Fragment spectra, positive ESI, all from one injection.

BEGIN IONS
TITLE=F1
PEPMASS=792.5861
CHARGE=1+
184.0735 16 C5H15NO4P+
605.5522 3 C39H73O4+
606.5552 6 C35H77NO4P+
607.5557 24
651.5330 6
792.5851 100 precursor
END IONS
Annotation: Lipid: PC O-38:6 (C46H82NO7P, [M+H]+). RT 6.5 min.

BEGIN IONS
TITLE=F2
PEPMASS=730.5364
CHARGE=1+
184.0725 50 C5H15NO4P+
589.5160 100 C38H69O4+
END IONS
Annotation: The ion is C40H77NO8P+. Class: Glycerophospholipids. RT 6.6 min.

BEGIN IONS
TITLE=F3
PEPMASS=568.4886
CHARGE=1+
271.2254 17 C16H31O3+
283.2267 9 C17H31O3+
285.2417 12 C17H33O3+
297.2391 16
311.2573 16 C19H35O3+
323.2599 5 C20H35O3+
325.2716 15 C20H37O3+
337.2726 12 C21H37O3+
533.4554 100 C34H61O4+ (loss of H2O + NH3)
551.4695 15 C34H63O5+ (loss of NH3)
568.4907 56 precursor
END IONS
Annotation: C34H66NO5+; most likely C34H62O5 as [M+NH4]+. No structure assigned. RT 6.6 min.

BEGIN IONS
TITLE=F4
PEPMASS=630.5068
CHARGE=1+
285.2424 84 C17H33O3+
293.2235 4
311.2372 14 C22H31O+
311.2695 3
385.2806 7
562.4526 5
595.4667 47
613.4830 32 C39H65O5+ (loss of NH3)
630.5109 100 precursor
END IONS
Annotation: Ion formula probably C39H68NO5+. RT 6.8 min.

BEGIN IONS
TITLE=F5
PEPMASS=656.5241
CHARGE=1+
131.0874 2
133.0986 2
135.1188 2
252.9881 3
267.2144 4
269.2268 4 C20H29+
281.0156 4
293.2280 4 C22H29+
309.0467 13
311.2580 52 C19H35O3+
325.0396 4
335.2575 13 C21H35O3+
337.2739 16 C21H37O3+
359.2603 4
361.2704 5
385.2739 8 C25H37O3+
467.3780 3
495.4364 2
591.3726 12
621.4303 3
621.4913 26 C41H65O4+ (loss of H2O + NH3)
621.5494 4
639.4546 2
639.4918 18
639.5322 3
656.5253 100 precursor
END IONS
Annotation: Level 3: DG 38:7 | C41H66O5 | [M+NH4]+. RT 6.8 min.

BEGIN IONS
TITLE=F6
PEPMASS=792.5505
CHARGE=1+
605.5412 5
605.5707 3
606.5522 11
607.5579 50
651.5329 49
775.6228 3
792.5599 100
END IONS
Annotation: PE 40:6, C45H78NO8P, [M+H]+; phosphatidylethanolamine by its class-specific fragments. RT 6.8 min.

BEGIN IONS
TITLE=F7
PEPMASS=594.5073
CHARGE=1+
261.2176 10
297.2422 10 C18H33O3+
299.2590 48 C18H35O3+
309.2393 6
311.2578 9 C19H35O3+
313.2742 6 C19H37O3+
317.2453 4 C21H33O2+
321.2386 6
335.2580 55 C21H35O3+
337.2696 17
559.4692 100 C36H63O4+ (loss of H2O + NH3)
577.4824 29 C36H65O5+ (loss of NH3)
594.5081 67 precursor
END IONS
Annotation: DG 15:0_18:3, C36H64O5, [M+NH4]+; diacylglycerol by its class-specific fragments. RT 6.8 min.

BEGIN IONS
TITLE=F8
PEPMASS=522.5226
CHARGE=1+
256.2645 15 C16H34NO+
266.2849 56 C18H36N+
284.2941 6 C18H38NO+
504.5138 39 C34H66NO+ (loss of H2O)
522.5240 100 precursor
END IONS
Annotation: The ion is C34H68NO2+. RT 6.9 min.

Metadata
Sample origin: Homo sapiens
Sample metadata: method: positive ion mode; material: white adipose tissue; dose: 1 uM; time: 7 days
Dataset: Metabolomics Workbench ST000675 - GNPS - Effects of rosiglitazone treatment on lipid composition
Keywords: Metabolomics Workbench, ST000675, MS analysis
Repository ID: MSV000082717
